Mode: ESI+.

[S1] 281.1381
STRONG (>33%): m/z 107.0858 [C8H11+]	135.0807 [C9H11O+]
MEDIUM (8-33%): m/z 81.0702 [C6H9+]	83.0494 [C5H7O+]	85.0286 [C4H5O2+]	91.0544 [C7H7+]	95.0858 [C7H11+]	105.0704 [C8H9+]	109.1015 [C8H13+]	111.0442 [C6H7O2+]	119.0857 [C9H11+]	129.0552 [C6H9O3+]	281.1371 [C15H21O5+ precursor]
WEAK (<8%): m/z 71.0496 [C4H7O+]	73.0290	79.0546 [C6H7+]	81.0340 [C5H5O+]	83.0857	87.0444	91.0393 [C3H7O3+]	93.0702 [C7H9+]	95.0494	97.0648	97.1014	99.0444 [C5H7O2+]	109.0652 [C7H9O+]	121.1015 [C9H13+]	123.0806 [C8H11O+]	123.1166	131.0857	133.1015 [C10H13+]	135.1168	137.0963 [C9H13O+]	147.0654 [C6H11O4+]	223.0947	263.2013
-> The ion is C15H21O5+. Elutes at 675 s.
Ranked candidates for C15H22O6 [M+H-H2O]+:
- 0.09 Cc1ccc(C2OC(CO)C(O)C(C(O)CO)O2)cc1C
- 0.05 Cc1ccc(C2OCC(O)C(C(O)C(O)CO)O2)c(C)c1
- 0.86 other

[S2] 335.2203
STRONG (>33%): m/z 335.2198 [C18H32NaO4+ precursor]
MEDIUM (8-33%): m/z 79.0546 [C6H7+]	81.0702 [C6H9+]	93.0701 [C7H9+]	95.0858 [C7H11+]	105.0701 [C8H9+]	107.0857 [C8H11+]	109.1015 [C8H13+]	121.1015 [C9H13+]	133.1018 [C10H13+]	135.1173 [C10H15+]
WEAK (<8%): m/z 83.0859 [C6H11+]	85.0651 [C5H9O+]	91.0545 [C7H7+]	95.0495 [C6H7O+]	99.0444 [C5H7O2+]	109.0650 [C7H9O+]	119.0858 [C9H11+]	123.0808 [C8H11O+]	123.1171 [C9H15+]	125.0965 [C8H13O+]	131.0860 [C10H11+]	137.0962 [C9H13O+]	145.1014 [C11H13+]	147.1172 [C11H15+]	149.1331 [C11H17+]	159.1170 [C12H15+]	161.1330 [C12H17+]	163.1119 [C11H15O+]	163.1485 [C12H19+]	171.1176 [C13H15+]	173.1327 [C13H17+]	181.0838 [C8H14NaO3+]	247.2033 [C15H28NaO+ (C3H4O3 lost)]	289.1806	317.2100 [C18H30NaO3+ (H2O lost)]
-> Likely formula C18H32O4 ([M+Na]+, ion C18H32NaO4+). Elutes at 680 s.

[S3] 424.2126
STRONG (>33%): m/z 406.2025 [C25H28NO4+ (H2O lost)]	424.2134 [C25H30NO5+ precursor]
MEDIUM (8-33%): m/z 272.0926 [C15H14NO4+]	389.1761 [C25H25O4+ (H2O + NH3 lost)]
WEAK (<8%): m/z 81.0701 [C6H9+]	93.0701 [C7H9+]	95.0857	105.0696	107.0860	109.1019	119.0857 [C9H11+]	121.1013	123.1173	244.0621	244.0970	255.0664	256.0980	258.1138 [C15H16NO3+]	271.0605 [C15H11O5+]	272.1281 [C16H18NO3+]	286.0831	290.1028	323.1165	328.1176 [C18H18NO5+ (C7H12 lost)]	331.0977	343.1424	346.1225	347.1284	348.1235	359.1280	363.1465	364.1541 [C22H22NO4+ (C3H8O lost)]	374.1518	378.2082 [C24H28NO3+ (CH2O2 lost)]	380.2240	392.1637
-> Tentative composition C25H30NO5+. Elutes at 682 s.

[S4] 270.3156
STRONG (>33%): m/z 270.3158 [C18H40N+ precursor]
MEDIUM (8-33%): m/z 71.0860 [C5H11+]	85.1014 [C6H13+]	225.1603
WEAK (<8%): m/z 79.0549	81.0703	93.0699	95.0859	98.0600	119.0860	126.0918	131.0491	167.0343	168.1021	207.1481	222.1698	255.0003
-> The ion is C18H40N+. Elutes at 682 s.

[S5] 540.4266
STRONG (>33%): m/z 102.0916 [C5H12NO+]	283.2633 [C18H35O2+]	340.3219 [C21H42NO2+]	540.4268 [C31H58NO6+ precursor]
MEDIUM (8-33%): m/z 81.0702 [C6H9+]	84.0811 [C5H10N+]	123.1170 [C9H15+]
WEAK (<8%): m/z 71.0859	79.0544	83.0857	85.0649	95.0857 [C7H11+]	109.1010	128.1072	300.2898	366.3357
-> Likely formula C31H57NO6 ([M+H]+, ion C31H58NO6+). Likely class: Fatty Acyls. Elutes at 682 s.
Ranked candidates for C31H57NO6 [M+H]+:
- 0.23 CCCCCCCCCCCCCCCC(=O)OCCN1C(C)(C)CC(OC(=O)CCC(=O)O)CC1(C)C (in silico)
- 0.77 other

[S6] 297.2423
STRONG (>33%): m/z 71.0860 [C5H11+]	81.0702 [C6H9+]	93.0701 [C7H9+]	95.0857 [C7H11+]	99.0807 [C6H11O+]	107.0860 [C8H11+]	109.1014 [C8H13+]	147.1170 [C11H15+]	279.2320 [C18H31O2+ (H2O lost)]
MEDIUM (8-33%): m/z 79.0546 [C6H7+]	83.0859 [C6H11+]	85.1013 [C6H13+]	91.0546 [C7H7+]	97.0651 [C6H9O+]	105.0703 [C8H9+]	111.0806 [C7H11O+]	113.0961 [C7H13O+]	119.0856 [C9H11+]	121.1015 [C9H13+]	123.0807 [C8H11O+]	123.1172 [C9H15+]	131.0858 [C10H11+]	133.0651 [C9H9O+]	133.1015 [C10H13+]	135.1169 [C10H15+]	137.1330 [C10H17+]	145.1018 [C11H13+]	149.1330 [C11H17+]	153.1279 [C10H17O+]	159.1176 [C12H15+]	163.1126 [C11H15O+]	163.1487 [C12H19+]	165.1281 [C11H17O+]	243.2117 [C18H27+ (3 H2O lost)]	261.2215 [C18H29O+ (2 H2O lost)]	297.2431 [C18H33O3+ precursor]
-> The ion is C18H33O3+. Elutes at 683 s.

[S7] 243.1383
STRONG (>33%): m/z 200.1199 [C14H16O+•]	243.1384 [C16H19O2+ precursor]
MEDIUM (8-33%): m/z 185.0965 [C13H13O+ (C3H6O lost)]	215.1437 [C15H19O+ (CO lost)]	228.1150 [C15H16O2+•]
WEAK (<8%): m/z 142.0779	155.0857	157.1017 [C12H13+ (C4H6O2 lost)]	158.0732	159.0805	168.0942	169.1015	170.0730	170.1094	172.0888	173.0966	183.1171 [C14H15+ (C2H4O2 lost)]	184.1250	186.1042	187.0757	187.1120	188.0840	193.1016	196.0887	197.0963	199.1120	201.0913 [C13H13O2+ (C3H6 lost)]	201.1277 [C14H17O+ (C2H2O lost)]	202.0989	203.1068	210.1046	211.1122 [C15H15O+ (CH4O lost)]	212.1201	213.0914 [C14H13O2+ (C2H6 lost)]	225.1283 [C16H17O+ (H2O lost)]	226.0814
-> The ion is C16H19O2+. Elutes at 684 s.

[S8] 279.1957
STRONG (>33%): m/z 81.0702 [C6H9+]	93.0701 [C7H9+]	95.0857 [C7H11+]	107.0858 [C8H11+]	109.1015 [C8H13+]	111.0443 [C6H7O2+]	121.1015 [C9H13+]	125.0599 [C7H9O2+]	251.2012 [C16H27O2+ (CO lost)]
MEDIUM (8-33%): m/z 71.0859 [C5H11+]	79.0547 [C6H7+]	83.0858 [C6H11+]	85.1015 [C6H13+]	91.0543 [C7H7+]	99.0805 [C6H11O+]	105.0700 [C8H9+]	113.0964 [C7H13O+]	119.0859 [C9H11+]	123.0807 [C8H11O+]	123.1170 [C9H15+]	133.1013 [C10H13+]	135.0811 [C9H11O+]	135.1171 [C10H15+]	145.1015 [C11H13+]	147.1173 [C11H15+]	149.0236	149.1327 [C11H17+]	159.1172 [C12H15+]	163.1120 [C11H15O+]	177.1281 [C12H17O+]	195.1382 [C12H19O2+ (C5H8O lost)]	215.1792 [C16H23+ (CH2O2 + H2O lost)]	219.0578	233.1908 [C16H25O+ (CH2O2 lost)]	261.2212	279.1953 [C17H27O3+ precursor]
-> The ion is C17H27O3+. Elutes at 685 s.

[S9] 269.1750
STRONG (>33%): m/z 195.1384 [C12H19O2+ (C3H6O2 lost)]
MEDIUM (8-33%): m/z 95.0857 [C7H11+]	107.0858 [C8H11+]	109.1015 [C8H13+]	135.0808 [C9H11O+]	137.0963 [C9H13O+]	139.0757 [C8H11O2+]	149.1328 [C11H17+]	151.1485 [C11H19+]	167.1436 [C11H19O+]	193.1594 [C13H21O+ (C2H4O3 lost)]	269.1759 [C15H25O4+ precursor]
WEAK (<8%): m/z 73.0652 [C4H9O+]	81.0702 [C6H9+]	83.0858 [C6H11+]	91.0543	93.0701 [C7H9+]	105.0702	109.0650	111.0807 [C7H11O+]	119.0859 [C9H11+]	121.1013 [C9H13+]	123.0808 [C8H11O+]	123.1171 [C9H15+]	125.0964 [C8H13O+]	133.1016	135.1173	151.1118	153.0913	159.1172	173.1328	175.1489	177.1277	191.1437 [C13H19O+ (C2H6O3 lost)]	195.1013	237.1489 [C14H21O3+ (CH4O lost)]
-> Likely formula C15H24O4 ([M+H]+, ion C15H25O4+). Elutes at 688 s.

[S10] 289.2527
STRONG (>33%): m/z 81.0702 [C6H9+]	93.0702 [C7H9+]	95.0857 [C7H11+]	106.0864	107.0854 [C8H11+]	109.1015 [C8H13+]	119.0857 [C9H11+]	121.1016 [C9H13+]	123.1171 [C9H15+]	133.1016 [C10H13+]	135.1171 [C10H15+]	149.1325 [C11H17+]	188.1200	201.0915	215.1072	289.2526 [C20H33O+ precursor]
MEDIUM (8-33%): m/z 79.0547 [C6H7+]	83.0857 [C6H11+]	88.0759	89.0793	90.9768	97.0651 [C6H9O+]	105.0701 [C8H9+]	111.1172 [C8H15+]	139.1121 [C9H15O+]	145.1017 [C11H13+]	147.1173 [C11H15+]	159.1173 [C12H15+]	163.1487 [C12H19+]	173.0967	174.1042	177.1645 [C13H21+]	187.1122	189.1284 [C13H17O+]	243.1749	271.2424 [C20H31+ (H2O lost)]
-> The ion is C20H33O+. Elutes at 688 s.
Ranked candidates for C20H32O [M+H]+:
- 0.08 Ethylestrenol, CCC1(O)CCC2C3CCC4=CCCCC4C3CCC21C
- 0.07 Sandaracopimarinol, C=CC1(C)C=C2CCC3C(C)(CO)CCCC3(C)C2CC1
- 0.85 other

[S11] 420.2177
STRONG (>33%): m/z 420.2179 [C26H30NO4+ precursor]
MEDIUM (8-33%): m/z 286.1079 [C16H16NO4+]	389.1754 [C25H25O4+ (CH5N lost)]
WEAK (<8%): m/z 93.0700 [C7H9+]	105.0702 [C8H9+]	119.0855 [C9H11+]	159.1171 [C12H15+]	161.1325 [C12H17+]	162.0762 [C6H12NO4+]	218.0812 [C12H12NO3+]	231.0659 [C13H11O4+]	244.0596 [C13H10NO4+]	255.0656 [C15H11O4+]	257.0811 [C15H13O4+]	258.1121 [C15H16NO3+]	260.0920 [C14H14NO4+]	269.0814 [C16H13O4+]	272.0920 [C15H14NO4+]	286.1432 [C17H20NO3+]	300.1219 [C17H18NO4+]	329.1161	331.0978	333.1119 [C21H17O4+ (C5H13N lost)]	336.1230 [C20H18NO4+ (C6H12 lost)]	337.1334	346.1167	347.1279 [C22H19O4+ (C4H11N lost)]	352.1558 [C21H22NO4+ (C5H8 lost)]	359.1252	362.1394 [C22H20NO4+ (C4H10 lost)]	374.1524 [C24H22O4+•]	377.1626 [C23H23NO4+•]	378.1704 [C23H24NO4+ (C3H6 lost)]	391.1902 [C25H27O4+ (CH3N lost)]	392.2230 [C25H30NO3+ (CO lost)]	402.2069 [C26H28NO3+ (H2O lost)]
-> The ion is best explained as C26H30NO4+. Elutes at 692 s.

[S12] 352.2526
STRONG (>33%): m/z 124.0066 [C2H6NO3S+]	334.2410 [C17H36NO3S+ (H2O lost)]
MEDIUM (8-33%): m/z 81.0702 [C6H9+]	83.0859 [C6H11+]	95.0858 [C7H11+]	97.1014 [C7H13+]	105.9959 [C2H4NO2S+]	109.1015 [C8H13+]	142.0727	252.2694 [C17H34N+ (H4O4S lost)]	352.2539 [C17H38NO4S+ precursor]
WEAK (<8%): m/z 70.0656 [C4H8N+]	71.0861 [C5H11+]	85.1016	93.0703	123.1172 [C9H15+]	137.0594	137.1330	238.2541	278.1799
-> Likely formula C17H37NO4S ([M+H]+, ion C17H38NO4S+). Elutes at 694 s.
Ranked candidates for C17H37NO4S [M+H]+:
- 0.30 Capnine, CC(C)CCCCCCCCCCCC(O)C(N)CS(=O)(=O)O
- 0.08 CCCCCCCCCCCCCCC(O)C(N)CS(=O)(=O)O (in silico)
- 0.62 other

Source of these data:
Sample origin: Solanum lycopersicum
Instrument: Q Exactive
Material: Surface
Extract: moist swab (50% ethanol)
Method: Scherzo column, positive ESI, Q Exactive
Title: Tomato Endophyte Positive Mode
